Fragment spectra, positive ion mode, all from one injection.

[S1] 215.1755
LARGE [>25%]	198.1488 [C11H20NO2+ (NH3 lost)] 182.1541 125.0962 [C8H13O+ (C3H10N2O lost)] 81.0337 [C5H5O+ (C6H18N2O lost)] 80.9480 80.0497 [C5H6N+ (C6H17NO2 lost)] 73.0764 [C3H9N2+ (C8H14O2 lost)]
MEDIUM [5-25%]	215.1755 [precursor] 188.0704 175.0866 173.0811 155.0706 111.0441 [C6H7O2+ (C5H16N2 lost)] 95.0856 [C7H11+ (C4H12N2O2 lost)] 90.9767 72.0811 [C4H10N+ (C7H13NO2 lost)] 55.0548 [C4H7+ (C7H16N2O2 lost)] 55.0184 [C3H3O+ (C8H20N2O lost)]
Annotation: Ion C11H23N2O2+, likely [M+H]+ of C11H22N2O2; structure open. Confidence 0.93. RT = 2.8 min.
Structure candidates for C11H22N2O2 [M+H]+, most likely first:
N-(3-aminopropyl)-N-hydroxyoct-2-enamide, CCCCCC=CC(=O)N(O)CCCN 13%
none of these 87%

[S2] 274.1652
LARGE [>25%]	148.0605 [C5H10NO4+ (*NC(CCC(=O)O)C(=O)O)] 130.0501 [C5H8NO3+ (C8H16O2 lost)] 84.0445 [C4H6NO+ (C9H18O4 lost)]
MEDIUM [5-25%]	212.1646 127.1116 [C8H15O+ (*C(=O)CCCCCCC)] 109.1009 [C8H13+ (C5H11NO5 lost)] 102.0551 [C4H8NO2+ (C9H16O3 lost)] 96.8723 94.9770 90.9768 85.0651 81.0701 80.9480 76.1071 67.0547 [C5H7+] 57.0704 [C4H9+ (*CCCC)]
Annotation: Neutral formula C13H23NO5 ([M+H]+); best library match Glu-C8:0, SMILES CCCCCCCC(=O)NC(CCC(=O)O)C(=O)O. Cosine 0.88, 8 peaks. RT = 3.4 min

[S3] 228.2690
LARGE [>25%]	228.2689 [precursor]
MEDIUM [5-25%]	57.0704 [C4H9+ (C11H25N lost)]
SMALL [<5%]	167.0628 117.0692 109.1014 107.0857 95.0855 90.9767 90.9378 88.9187 85.1013 [C6H13+ (C9H21N lost)] 81.0701 71.0858 [C5H11+ (C10H23N lost)] 69.0702 [C5H9+ (C10H25N lost)] 67.0547 62.0788
Annotation: Ion formula C15H34N+; adduct and structure open. Confidence 1.00. RT = 4.7 min

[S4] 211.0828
LARGE [>25%]	211.0827 [precursor] 180.0643 [C7H8N4O2+•]
MEDIUM [5-25%]	194.0812 181.0732 [C7H9N4O2+ (CH2O lost)] 155.0694 148.0757 134.0601 111.0442 [C6H7O2+ (C2H4N4O lost)] 111.0191 [C4H3N2O2+ (C4H8N2O lost)] 85.0287 [C4H5O2+ (C4H6N4O lost)]
SMALL [<5%]	181.0663 179.0566 [C7H7N4O2+ (CH4O lost)] 169.0971 151.0613 [C6H7N4O+ (C2H4O2 lost)] 138.0659 [C6H8N3O+ (C2H3NO2 lost)] 124.0757 [C7H10NO+ (CHN3O2 lost)] 89.0599 [C4H9O2+ (C4H2N4O lost)] 88.0756
Annotation: Ion C8H11N4O3+, likely [M+H]+ of C8H10N4O3; structure open. Class: Imidazopyrimidines. Confidence 0.90. RT = 1.0 min.
Structure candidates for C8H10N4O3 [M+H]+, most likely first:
COn1c(=O)c2c(ncn2C)n(C)c1=O (in silico) 13%
1-methoxy-3,8-dimethyl-7H-purine-2,6-dione, COn1c(=O)c2[nH]c(C)nc2n(C)c1=O 4%
6-methoxy-1,4-dimethylpyrazolo[4,5-d]pyrimidine-5,7-dione, COn1c(=O)c2c(cnn2C)n(C)c1=O 4%
5-methoxy-1,7-dimethylpyrazolo[5,4-d]pyrimidine-4,6-dione, COn1c(=O)c2cnn(C)c2n(C)c1=O 3%
COn1cnc2c1c(=O)n(C)c(=O)n2C (in silico) 3%
none of these 73%

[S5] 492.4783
LARGE [>25%]	265.2718 264.2688 [C18H34N+]
MEDIUM [5-25%]	282.2795 [C18H36NO+] 253.2720 252.2687 [C17H34N+] 236.2377 [C16H30N+] 95.0857 [C7H11+] 82.0653 [C5H8N+] 81.0701 [C6H9+]
SMALL [<5%]	479.4607 393.0325 380.4250 [C26H54N+ (C6H8O2 lost)] 253.9511 230.2192 212.9182 156.9164 91.8918 80.9876
Annotation: Head-group and chain ions give ceramide: Cer 18:1;O2/14:0, C32H63NO3, [M+H-H2O]+. RT = 8.1 min

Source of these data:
Sample origin: Homo sapiens
Mass spectrometer: Q Exactive
Material: human milk
